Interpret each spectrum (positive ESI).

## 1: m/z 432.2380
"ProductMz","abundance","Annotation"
"69.0705","4","C5H9+"
"81.0704","4","C6H9+"
"93.0704","12","C7H9+"
"95.0860","8","C7H11+"
"105.0699","14","C8H9+"
"107.0856","16","C8H11+"
"109.1014","5","C8H13+"
"119.0855","36","C9H11+"
"121.1018","11","C9H13+"
"131.0863","5","C10H11+"
"133.1011","21","C10H13+"
"135.0808","4","C9H11O+"
"145.1013","46","C11H13+"
"159.1169","48","C12H15+"
"163.0390","100","C9H7O3+"
"173.1333","4","C13H17+"
"175.0395","4","C10H7O3+"
"187.0760","5","C12H11O2+"
"201.1636","35","C15H21+"
"215.0704","14","C13H11O3+"
"327.1591","13","C20H23O4+"
"363.1965","23",""
Ion C24H34NO6+, likely [M+NH4]+ of C24H30O6; structure open. Estimated probability 0.99. RT 550 s.

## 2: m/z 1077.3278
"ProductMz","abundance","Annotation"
"70.0656","20",""
"88.0756","17","C4H10NO+"
"98.0599","16","C5H8NO+"
"128.0342","31","C5H6NO3+"
"168.0772","21",""
"169.0610","42","C7H9N2O3+"
"182.0926","17",""
"183.0766","97",""
"206.0931","26",""
"220.0720","56",""
"234.0876","100",""
"291.1090","17",""
"327.0542","19",""
"368.0812","20",""
"420.0762","30",""
"464.1140","19",""
"482.1236","28",""
"492.1062","16",""
"510.1194","26",""
"517.0922","19",""
"534.1191","42",""
"562.1157","20",""
Level 3: C48H48N14O14S | [M+H]+ | Berninamycin C or isomer | C=C1N=C(O)c2nc(oc2C)C(=C)N=C(O)C(C(C)(C)O)N=C(O)C(=C)N=C(O)c2nc(oc2C)C(=CC)N=C(O)C(C(C)O)N=C(O)c2csc(n2)-c2ccc(C(=O)NC(=C)C(=N)O)nc2-c2coc(n2)C(=C)N=C1O. RT 549 s.

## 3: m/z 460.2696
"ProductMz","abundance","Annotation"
"62.9800","3",""
"69.0147","4",""
"107.0853","7","C8H11+"
"119.0857","100","C9H11+"
"133.0647","4","C9H9O+"
"135.0803","29","C9H11O+"
"145.1014","8","C11H13+"
"159.1162","6","C12H15+"
"163.0391","36","C9H7O3+"
"165.0548","8","C9H9O3+"
"166.0583","6",""
"173.1328","5","C13H17+"
"182.9557","4",""
"201.1638","7","C15H21+"
"363.1956","7","C24H27O3+ (loss of C2H11NO3)"
"439.3056","5",""
Ion C26H38NO6+, likely [M+NH4]+ of C26H34O6; structure open. Estimated probability 0.91. RT 551 s.
Candidates for C26H34O6 [M+NH4]+, with the chance of each: 3-O-Acetylepisamarcandin, CC(=O)OC1CCC2(C)C(COc3ccc4ccc(=O)oc4c3)C(C)(O)CCC2C1(C)C (0.13); something else (0.87)

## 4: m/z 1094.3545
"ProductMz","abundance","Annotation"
"88.0758","28","C4H10NO+"
"128.0341","32","C5H6NO3+"
"168.0767","12",""
"169.0609","44","C7H9N2O3+"
"182.0927","21",""
"183.0763","100","C8H11N2O3+"
"192.0766","25","C9H10N3O2+"
"206.0917","38","C10H12N3O2+"
"220.0723","55",""
"234.0876","87",""
"246.0518","12",""
"291.1084","23",""
"368.0825","22",""
"369.0854","11",""
"420.0753","30",""
"421.0771","12",""
"482.1226","24",""
"490.0930","10",""
"492.1071","11",""
"510.1183","25",""
"534.1185","34",""
"562.1152","12",""
Tentative: Berninamycin C (C48H48N14O14S, [M+NH4]+), C=C1N=C(O)c2nc(oc2C)C(=C)N=C(O)C(C(C)(C)O)N=C(O)C(=C)N=C(O)c2nc(oc2C)C(=CC)N=C(O)C(C(C)O)N=C(O)c2csc(n2)-c2ccc(C(=O)NC(=C)C(=N)O)nc2-c2coc(n2)C(=C)N=C1O, or a close isomer. RT 550 s.

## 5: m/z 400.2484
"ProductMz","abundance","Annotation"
"57.0704","4","C4H9+"
"74.0968","4","C4H12N+"
"83.0493","7","C5H7O+"
"93.0702","5","C7H9+"
"107.0492","16","C7H7O+"
"121.1013","8","C9H13+"
"123.0443","5","C7H7O2+"
"131.0855","5","C10H11+"
"135.0442","100","C8H7O2+"
"137.0600","10","C8H9O2+"
"147.0812","5","C10H11O+"
"161.0600","5","C10H9O2+"
"213.0915","5","C14H13O2+"
"215.1070","5","C14H15O2+"
"227.1069","7","C15H15O2+"
"231.0293","11",""
"232.0321","5",""
"245.1186","4",""
"281.1529","11","C19H21O2+"
"309.1480","5",""
"327.1585","17","C20H23O4+ (loss of C4H11N)"
"400.2482","15","C24H34NO4+ (precursor)"
Ion formula C24H34NO4+; adduct and structure open. Estimated probability 0.99. RT 548 s.

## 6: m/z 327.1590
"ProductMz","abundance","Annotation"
"57.0704","10","C4H9+"
"81.0701","12","C6H9+"
"85.0651","11","C5H9O+"
"123.0442","39","C7H7O2+"
"135.0441","15","C8H7O2+"
"137.0963","15","C9H13O+"
"142.0783","12","C11H10+•"
"147.1166","9","C11H15+"
"157.1015","12","C12H13+"
"163.0391","9","C9H7O3+"
"165.0912","94","C10H13O2+"
"175.1119","33","C12H15O+"
"189.0548","16","C11H9O3+"
"201.0914","10","C13H13O2+"
"203.0703","30","C12H11O3+"
"227.0705","10","C14H11O3+"
"229.0861","100","C14H13O3+ (loss of C6H10O)"
"230.0892","9",""
"241.0858","10","C15H13O3+ (loss of C5H10O)"
"267.1022","12","C17H15O3+ (loss of C3H8O)"
"309.1481","23","C20H21O3+ (loss of H2O)"
"327.1588","9","C20H23O4+ (precursor)"
Ion formula C20H23O4+; adduct and structure open. Estimated probability 0.99. RT 551 s.

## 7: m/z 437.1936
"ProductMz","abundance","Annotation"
"52.9044","2",""
"171.8979","2",""
"175.0736","4",""
"184.0134","24","C9H5NaO3+•"
"185.0208","22","C9H6NaO3+"
"191.1038","3",""
"243.1349","3",""
"253.0840","3",""
"259.1667","11","C15H24NaO2+"
"277.1067","14","C15H17O5+"
"319.1544","5","C18H23O5+"
"327.2311","8",""
"355.2272","11",""
"356.2292","4",""
"373.2379","5",""
"374.2429","4",""
"401.2326","9",""
"402.2338","5",""
"405.1684","100","C23H26NaO5+ (loss of CH4O)"
"406.1719","14",""
"419.1869","5",""
"437.1938","45","C24H30NaO6+ (precursor)"
Ion C24H30NaO6+, likely [M+Na]+ of C24H30O6; structure open. Estimated probability 0.98. RT 550 s.

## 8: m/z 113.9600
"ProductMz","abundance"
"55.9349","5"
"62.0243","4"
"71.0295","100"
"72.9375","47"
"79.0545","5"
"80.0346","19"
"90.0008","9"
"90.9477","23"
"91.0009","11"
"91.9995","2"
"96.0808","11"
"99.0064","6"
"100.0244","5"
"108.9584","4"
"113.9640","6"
No confident match or formula. RT 551 s.

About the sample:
Instrument: Q-Exactive plus
Study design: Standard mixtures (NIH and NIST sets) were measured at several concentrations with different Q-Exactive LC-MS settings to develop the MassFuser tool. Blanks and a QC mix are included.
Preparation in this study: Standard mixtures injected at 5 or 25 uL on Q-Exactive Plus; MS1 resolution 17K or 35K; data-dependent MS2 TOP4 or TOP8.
Method: MS1 resolution 35K, TOP4
Run type: standard
Dose: concentration level 1
Material: NIH standard mixture
Project: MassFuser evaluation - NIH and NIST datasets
